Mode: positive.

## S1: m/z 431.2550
417.149:2 416.151:12 415.146:30 401.131:5 263.236:7[C18H31O+] 245.226:4 170.029:4 169.026:100[C4H10O5P+] 121.101:3 120.081:3 113.000:99[CH6O4P+] 109.101:4[C8H13+] 95.086:10[C7H11+] 93.070:5[C7H9+] 91.054:3 81.070:13[C6H9+] 79.055:4 69.070:3 67.055:11[C5H7+] 57.071:3 57.034:5[C3H5O+] 55.055:3
-> Composition C22H40O6P+; not identified further. This ion alone may not settle the call. Retention time: 3.5 min.

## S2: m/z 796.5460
185.077:5 184.073:100 125.000:20 104.107:3 98.984:4 86.097:32[C5H12N+] 71.073:4 60.081:7[C3H10N+]
-> Composition C42H80NNaO9P+; not identified further. Likely class: Glycerophospholipids. This ion alone may not settle the call. Retention time: 3.5 min.

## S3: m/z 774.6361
185.077:7 184.073:100[C5H15NO4P+] 125.000:21[C2H6O4P+] 104.107:2 98.984:3 86.097:30[C5H12N+] 71.073:4 60.081:6[C3H10N+]
-> ether phosphatidylcholine; PC O-36:1; C44H88NO7P; [M+H]+. Retention time: 3.5 min.

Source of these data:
Source: Mus musculus
Acquired on: Q Exactive Plus
Treatment: infected, carnitine
Method: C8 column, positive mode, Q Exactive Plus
Strain: C3H/HeJ
Health: acute Chagas disease
Material: oesophagus
Time: 17 days after infection
Title: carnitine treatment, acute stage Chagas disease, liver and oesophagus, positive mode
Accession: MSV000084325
